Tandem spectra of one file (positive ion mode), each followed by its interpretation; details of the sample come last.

dict(spectrum="S1", pepmass=317.1838, charge="1+", peakList=[(98.0053,6),(120.0808,4),(134.0959,3),(138.0898,6,"C8H12NO+"),(148.1091,3),(162.0909,10,"C10H12NO+"),(180.0991,12,"C10H14NO2+"),(195.1124,3),(212.1425,5,"C15H18N+"),(213.0976,5),(215.1150,3),(227.1178,5),(228.1211,13),(229.1326,23,"C14H17N2O+ loss of C4H8O2"),(240.1367,3),(241.1308,4),(242.1386,7),(243.1463,5,"C15H19N2O+ loss of C3H6O2"),(244.1570,9),(245.1597,5),(257.1634,100,"C16H21N2O+ loss of C2H4O2"),(258.1645,16),(271.1799,3),(273.1221,6,"C15H17N2O3+ loss of C3H8"),(282.1465,4),(288.1467,5),(289.1502,3),(317.1854,24,"C18H25N2O3+ (precursor)")])
Result: C18H25N2O3+; most likely C18H24N2O3 as [M+H]+. No structure assigned. Confidence 0.95. Observed at 298 s.

dict(spectrum="S2", pepmass=257.1126, charge="1+", peakList=[(84.0807,6,"C5H10N+"),(87.0429,5,"C4H7O2+"),(95.0593,10,"C5H7N2+"),(96.0681,5),(114.0631,3),(123.0542,12,"C6H7N2O+"),(124.0408,4),(137.0449,6),(137.0701,3),(138.0489,3),(139.0495,8,"C6H7N2O2+"),(141.0649,100,"C6H9N2O2+"),(142.0677,10),(146.0918,12),(165.0644,3),(167.1161,3),(178.0957,3),(179.0806,4,"C9H11N2O2+ loss of C2H6O3"),(180.0777,3),(195.0752,5,"C9H11N2O3+ loss of C2H6O2"),(197.0891,4),(199.1062,5,"C9H15N2O3+ loss of C2H2O2"),(200.1039,3),(212.1118,3),(229.0484,3),(239.1028,5),(255.1345,3),(257.1121,47,"C11H17N2O5+ (precursor)")])
Result: C11H17N2O5+; most likely C11H16N2O5 as [M+H]+. No structure assigned. Confidence 0.86. Observed at 18 s.
Ranked candidates for C11H16N2O5 [M+H]+: 0.20 edoxudine, CCc1cn(C2CC(O)C(CO)O2)c(=O)[nH]c1=O; 0.04 O=C1NC2OCCC2=CN1C1CC(O)C(CO)O1; 0.76 other

dict(spectrum="S3", pepmass=682.3264, charge="1+", peakList=[(117.0688,3),(120.0793,3),(138.0366,6,"C7H8NS+"),(140.0516,38,"C7H10NS+"),(141.0537,4),(169.0777,7,"C8H13N2S+"),(171.0939,57,"C8H15N2S+"),(172.0964,5),(173.0889,3),(195.0572,15,"C9H11N2OS+"),(197.0731,90,"C9H13N2OS+"),(198.0757,9),(199.0682,5),(222.0736,2),(233.1322,4),(250.1575,10),(251.1595,2),(266.1305,17),(267.1371,3),(268.1461,100),(269.1494,15),(270.1435,6,"C12H20N3O4+"),(294.1269,6),(296.1418,32),(297.1440,5),(352.1536,2),(387.1908,25),(388.1931,7)])
Result: C35H48N5O7S+; most likely C35H47N5O7S as [M+H]+. No structure assigned. Confidence 0.92. Observed at 343 s.
Ranked candidates for C35H47N5O7S [M+H]+: 0.19 CC(C)c1nc(CN(C)C(=O)NC(C(=O)NC(Cc2ccccc2)CC(O)C(Cc2ccccc2)NC(=O)OCC(=O)O)C(C)C)cs1 (in silico); 0.04 CC(C)c1nc(CN(C)C(=O)NC(C(=O)NC(Cc2ccccc2)C(O)CC(Cc2ccccc2)NC(=O)OCC(=O)O)C(C)C)cs1 (in silico); 0.77 other

dict(spectrum="S4", pepmass=246.1080, charge="1+", peakList=[(70.0647,5,"C4H8N+"),(84.0434,9,"C4H6NO+"),(84.0802,6,"C5H10N+"),(90.0544,19,"C3H8NO2+"),(100.0764,5),(102.0554,4),(114.0610,5),(115.0496,8,"C4H7N2O2+"),(124.0863,4,"C6H10N3+"),(126.0653,6,"C5H8N3O+"),(127.0738,11,"C7H11O2+"),(128.0705,7,"C6H10NO2+"),(132.0759,100,"C4H10N3O2+"),(137.0680,5),(138.0623,4),(140.0805,49,"C6H10N3O+"),(152.0806,20,"C7H10N3O+ loss of C2H6O4"),(155.0829,6),(163.0490,4,"C8H7N2O2+ loss of CH9NO3"),(184.0713,28),(185.0803,14),(186.0862,55,"C7H12N3O3+ loss of C2H4O2"),(187.0902,7),(198.0872,5),(202.0821,4),(202.1090,6),(228.0969,27,"C9H14N3O4+ loss of H2O"),(246.1081,74,"C9H16N3O5+ (precursor)")])
Result: The ion is C9H16N3O5+. Confidence 0.97. Observed at 17 s.

dict(spectrum="S5", pepmass=723.2972, charge="1+", peakList=[(98.0044,14,"C4H4NS+"),(138.0353,10,"C7H8NS+"),(169.0780,21,"C8H13N2S+"),(173.0726,16,"C7H13N2OS+"),(181.0414,30,"C8H9N2OS+"),(199.0519,68),(250.1573,62),(251.1605,12),(252.1148,10),(268.1673,16),(270.1254,33),(272.1948,10,"C13H26N3O3+"),(280.1093,14),(285.1941,12,"C18H25N2O+"),(298.1199,28),(311.1737,23),(347.1560,15),(365.1664,19),(382.1935,19),(410.2416,12),(426.1824,100),(427.1856,30),(463.2498,9),(481.2600,31),(482.2635,10),(507.2394,16),(525.2496,30),(526.2538,10)])
Result: C36H47N6O6S2+; most likely C36H46N6O6S2 as [M+H]+. No structure assigned. Class: Carboxylic acids and derivatives. Confidence 0.97. Observed at 300 s.
Ranked candidates for C36H46N6O6S2 [M+H]+: 0.22 CC(C)c1nc(CN(O)C(=O)NC(C(=O)NC(Cc2ccccc2)CC(O)C(Cc2ccccc2)NC(=O)OCc2cncs2)C(C)C)cs1; 0.14 CC(C)C(NC(=O)NCc1csc(C(C)(C)O)n1)C(=O)NC(Cc1ccccc1)CC(O)C(Cc1ccccc1)NC(=O)OCc1cncs1 (in silico); 0.64 other

dict(spectrum="S6", pepmass=334.2710, charge="1+", peakList=[(91.0526,83,"C7H7+"),(92.0559,6),(242.2087,95,"C14H28NO2+ loss of C7H8"),(243.2119,9),(334.2707,100,"C21H36NO2+ (precursor)")])
Result: C21H36NO2+; most likely C21H36NO2 as [M]+. No structure assigned. Confidence 0.94. Observed at 277 s.
Ranked candidates for C21H36NO2 [M]+: 0.15 C[N+](C)(CCCCCCCCCCCC(=O)O)Cc1ccccc1 (in silico); 0.05 benzyl-(2-decoxy-2-oxoethyl)-dimethylazanium, CCCCCCCCCCOC(=O)C[N+](C)(C)Cc1ccccc1; 0.80 other

dict(spectrum="S7", pepmass=759.2945, charge="1+", peakList=[(209.0704,2),(268.1481,1),(458.2074,1),(529.2209,2),(573.2140,29),(574.2163,10),(575.2118,2),(614.2714,1),(685.2924,1),(715.3138,1),(729.2845,17,"C36H46N6NaO5S2+ loss of CH2O"),(730.2883,8),(731.2833,2),(732.2921,1),(759.2950,100,"C37H48N6NaO6S2+ (precursor)")])
Result: C37H48N6NaO6S2+; most likely C37H48N6O6S2 as [M+Na]+. No structure assigned. Confidence 0.95. Observed at 313 s.
Ranked candidates for C37H48N6O6S2 [M+Na]+: 0.45 CC(C)c1nc(CN(CO)C(=O)NC(C(=O)NC(Cc2ccccc2)CC(O)C(Cc2ccccc2)NC(=O)OCc2cncs2)C(C)C)cs1; 0.10 Hydroxy Ritonavir, CC(C)C(NC(=O)N(C)Cc1csc(C(C)(C)O)n1)C(=O)NC(Cc1ccccc1)CC(O)C(Cc1ccccc1)NC(=O)OCc1cncs1; 0.45 other

dict(spectrum="S8", pepmass=196.0963, charge="1+", peakList=[(91.0575,2),(93.0579,2),(94.0653,5,"C6H8N+"),(107.0497,6),(108.0532,3),(108.0799,100,"C7H10N+ loss of C3H4O3"),(109.0838,5),(122.0592,12,"C7H8NO+ loss of C3H6O2"),(123.0674,4),(134.0599,2),(135.0402,4),(136.0750,82,"C8H10NO+ loss of C2H4O2"),(137.0826,43,"C8H11NO+•"),(138.0860,2),(196.0954,13,"C10H14NO3+ (precursor)")])
Result: The ion is C10H14NO3+. Confidence 0.95. Observed at 182 s.

dict(spectrum="S9", pepmass=248.1639, charge="1+", peakList=[(83.0486,5,"C5H7O+"),(84.0791,4,"C5H10N+"),(91.0540,3),(101.0565,3),(118.0640,20,"C8H8N+"),(119.0718,22,"C8H9N+•"),(120.0787,3),(130.0655,7),(147.0921,4),(148.0768,4),(148.1111,100,"C10H14N+"),(149.1148,11),(160.0867,3),(161.1081,4),(190.0715,4),(248.1622,63,"C15H22NO2+ (precursor)")])
Result: The ion is C15H22NO2+. Confidence 1.00. Observed at 158 s.

dict(spectrum="S10", pepmass=295.1646, charge="1+", peakList=[(86.0943,3),(95.0595,3),(96.0638,3),(97.0736,4),(101.0586,3),(132.0804,2),(133.0741,18,"C8H9N2+"),(134.0811,3),(135.0892,2),(136.0797,3),(177.1035,11),(195.1120,91,"C10H15N2O2+"),(196.1154,12),(197.1281,3),(249.1559,3),(295.1640,100,"C15H23N2O4+ (precursor)")])
Result: The ion is C15H23N2O4+. Confidence 1.00. Observed at 128 s.

dict(spectrum="S11", pepmass=568.2557, charge="1+", peakList=[(98.0044,32,"C4H4NS+"),(117.0681,6,"C9H9+"),(120.0790,12,"C8H10N+"),(169.0774,18,"C8H13N2S+"),(217.0779,5,"C12H13N2S+"),(250.1568,100),(251.1604,22),(266.1521,6),(268.1676,21),(269.1708,4),(285.1938,7,"C18H25N2O+"),(311.1733,27),(312.1763,6),(347.1550,24),(348.1579,6),(365.1658,20,"C22H25N2OS+"),(366.1678,6),(382.1922,15,"C22H28N3OS+"),(383.1944,4),(408.1711,5,"C23H26N3O2S+"),(410.2410,5),(426.1815,35),(427.1850,13),(463.2488,4,"C27H35N4OS+"),(481.2599,10,"C27H37N4O2S+ loss of C2HNO3"),(507.2379,5,"C28H35N4O3S+ loss of CH3NO2"),(524.2642,4,"C28H38N5O3S+ loss of CO2"),(525.2538,5)])
Result: C29H38N5O5S+; most likely C29H37N5O5S as [M+H]+. No structure assigned. Class: Carboxylic acids and derivatives. Confidence 0.92. Observed at 279 s.
Ranked candidates for C29H37N5O5S [M+H]+: 0.23 CC(C)C(NC(N)=O)C(=O)NC(Cc1ccccc1)CC(O)C(Cc1ccccc1)NC(=O)OCc1cncs1 (in silico); 0.77 other

dict(spectrum="S12", pepmass=707.3024, charge="1+", peakList=[(98.0044,4,"C4H4NS+"),(126.0359,32,"C6H8NS+"),(140.0520,2,"C7H10NS+"),(157.0781,64,"C7H13N2S+"),(158.0801,6),(159.0742,3),(171.0930,3,"C8H15N2S+"),(183.0570,90,"C8H11N2OS+"),(184.0603,7),(185.0538,3),(197.0720,5,"C9H13N2OS+"),(250.1585,6),(254.1305,100,"C12H20N3OS+"),(255.1341,17),(256.1282,3),(268.1458,7,"C13H22N3OS+"),(282.1252,35),(283.1292,6),(311.1749,2),(347.1554,3),(365.1674,3),(382.1930,2),(426.1819,14),(427.1879,3)])
Result: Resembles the [M+H]+ spectrum of Ritonavir (CC(C)c1nc(CN(C)C(=O)NC(C(=O)NC(Cc2ccccc2)CC(O)C(Cc2ccccc2)NC(=O)OCc2cncs2)C(C)C)cs1, m/z 721.3200); the precursor differs by -CH2. That gives C36H46N6O5S2 ([M+H]+). Probably one CH2 fewer (demethylated form or lower homolog); the site is not known. Treat the relationship as a lead only. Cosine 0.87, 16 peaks. Observed at 346 s.

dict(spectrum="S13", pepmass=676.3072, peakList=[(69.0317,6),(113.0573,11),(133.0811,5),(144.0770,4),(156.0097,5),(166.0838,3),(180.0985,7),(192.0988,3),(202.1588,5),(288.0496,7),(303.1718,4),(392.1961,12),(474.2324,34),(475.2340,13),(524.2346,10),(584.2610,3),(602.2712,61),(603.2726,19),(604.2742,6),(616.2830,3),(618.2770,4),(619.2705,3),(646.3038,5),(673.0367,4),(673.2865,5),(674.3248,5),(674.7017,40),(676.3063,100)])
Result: No annotation. Observed at 272 s.

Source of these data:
Source: Homo sapiens
Acquired on: maXis
Preparation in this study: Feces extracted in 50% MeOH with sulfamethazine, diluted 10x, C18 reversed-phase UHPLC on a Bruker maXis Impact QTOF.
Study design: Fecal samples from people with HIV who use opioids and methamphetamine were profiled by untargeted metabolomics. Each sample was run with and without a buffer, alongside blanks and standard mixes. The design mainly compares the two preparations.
Sample: method: C18 RP-UHPLC, Bruker maXis Impact; extract: 50% methanol; treatment: no buffer; material: feces; clinical group: HIV infection with opioid and methamphetamine addiction
Title: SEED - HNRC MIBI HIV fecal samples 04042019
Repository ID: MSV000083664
